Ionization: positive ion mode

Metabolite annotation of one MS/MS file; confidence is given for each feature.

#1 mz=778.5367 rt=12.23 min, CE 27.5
(60.0810 3) (86.0963 16)[C5H12N+] (124.9997 6)[C2H6O4P+] (184.0732 100)
Assignment: [M+H]+ of PC 36:6, C44H76NO8P (rule-based lipid annotation).

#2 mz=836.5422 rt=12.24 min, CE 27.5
(67.0543 60)[C5H7+] (71.0855 42)[C5H11+] (79.0542 62)[C6H7+] (81.0698 67)[C6H9+] (83.0854 27)[C6H11+] (85.1010 33)[C6H13+] (91.0541 78)[C7H7+] (93.0697 53)[C7H9+]
(95.0854 68)[C7H11+] (97.1011 27)[C7H13+] (105.0697 36)[C8H9+] (109.1010 37)[C8H13+] (117.0698 75)[C9H9+] (119.0855 29)[C9H11+] (131.0854 49)[C10H11+] (341.3044 100)[C21H41O3+]
(559.4349 78)[C35H59O5+] (651.5330 77)
Assignment: PS 40:6, C46H78NO10P, [M+H]+; phosphatidylserine by its class-specific fragments.

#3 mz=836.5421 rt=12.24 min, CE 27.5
(67.0544 56)[C5H7+] (69.0698 28)[C5H9+] (71.0855 58)[C5H11+] (79.0542 62)[C6H7+] (81.0698 66)[C6H9+] (85.1009 31)[C6H13+] (91.0541 90)[C7H7+] (93.0698 58)[C7H9+]
(95.0855 72)[C7H11+] (97.1010 35)[C7H13+] (105.0697 47)[C8H9+] (109.1009 33)[C8H13+] (117.0697 69)[C9H9+] (119.0854 44)[C9H11+] (131.0854 52)[C10H11+] (341.3040 100)[C21H41O3+]
(559.4330 71) (651.5328 75)
Assignment: Fragments are those of a phosphatidylserine. Mass fits PS 40:6, C46H78NO10P, as [M+H]+. Only the total of carbons and double bonds is known.

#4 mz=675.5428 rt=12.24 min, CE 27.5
(60.0809 2) (86.0963 10)[C5H12N+] (124.9996 4) (184.0732 100) (185.0768 3)
Assignment: Fragments are those of a sphingomyelin. Mass fits SM 32:1;O2, C37H75N2O6P, as [M+H]+. Only the total of carbons and double bonds is known.

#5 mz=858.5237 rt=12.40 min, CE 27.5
(60.0810 7)[C3H10N+] (86.0963 19)[C5H12N+] (110.0211 7)[C3H5NNaO2+] (120.9660 31) (184.0732 100) (185.0767 16) (207.9980 48)[C3H8NNaO6P+] (262.0514 7)
Assignment: The ion is C46H78NNaO10P+. Class: Glycerophospholipids.

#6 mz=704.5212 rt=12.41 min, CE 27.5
(60.0809 2) (86.0963 12)[C5H12N+] (124.9997 5)[C2H6O4P+] (184.0732 100) (185.0768 4)
Assignment: Level 3: PC 30:1 | C38H74NO8P | [M+H]+.

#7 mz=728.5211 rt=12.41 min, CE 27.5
(60.0809 4) (86.0963 13)[C5H12N+] (124.9997 5)[C2H6O4P+] (184.0732 100) (185.0770 2)
Assignment: Lipid: PC 32:3 (C40H74NO8P, [M+H]+).

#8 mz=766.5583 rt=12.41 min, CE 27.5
(57.0702 16)[C4H9+] (67.0542 14)[C5H7+] (69.0700 14)[C5H9+] (71.0854 11)[C5H11+] (81.0699 22)[C6H9+] (83.0853 17)[C6H11+] (85.1011 12)[C6H13+] (95.0854 31)[C7H11+]
(97.1011 11)[C7H13+] (109.1012 15)[C8H13+] (121.1010 7) (123.1166 9) (135.1169 7)[C10H15+] (184.0734 23) (339.2879 8) (341.3049 6)[C21H41O3+]
(577.5186 100)[C37H69O4+] (578.5192 14)
Assignment: [M+NH4]+ of PG 34:1, C40H77O10P (rule-based lipid annotation).

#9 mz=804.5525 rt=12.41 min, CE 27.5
(60.0810 4) (86.0963 16)[C5H12N+] (124.9997 6)[C2H6O4P+] (184.0732 100)
Assignment: PC 38:7, C46H78NO8P, [M+H]+; phosphatidylcholine by its class-specific fragments. Only the total of carbons and double bonds is known.

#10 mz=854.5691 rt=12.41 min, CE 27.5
(60.0810 4) (86.0963 17)[C5H12N+] (124.9997 7)[C2H6O4P+] (184.0732 100) (185.0767 2)
Assignment: [M+H]+ of PC 42:10, C50H80NO8P (rule-based lipid annotation).

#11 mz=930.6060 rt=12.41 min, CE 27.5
(81.0698 30)[C6H9+] (95.0855 36)[C7H11+] (184.0726 45) (286.9899 100)[C9H5NO10+•] (653.5493 89)[C43H73O4+]
Assignment: The ion is C49H89NO13P+. Class: Glycerophospholipids.

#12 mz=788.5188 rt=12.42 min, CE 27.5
(67.0543 50)[C5H7+] (68.9488 14) (69.0699 14)[C5H9+] (79.0542 37)[C6H7+] (81.0698 53)[C6H9+] (86.0963 16)[C5H12N+] (91.0541 41)[C7H7+] (93.0698 40)[C7H9+]
(95.0854 46)[C7H11+] (105.0698 23)[C8H9+] (107.0854 15)[C8H11+] (109.1009 18)[C8H13+] (117.0696 16)[C9H9+] (119.0854 24)[C9H11+] (131.0855 15)[C10H11+] (184.0732 100)
(603.5342 13)[C39H71O4+] (647.5015 20)[C43H67O4+]
Assignment: The ion is C45H75NO8P+. Class: Glycerophospholipids.
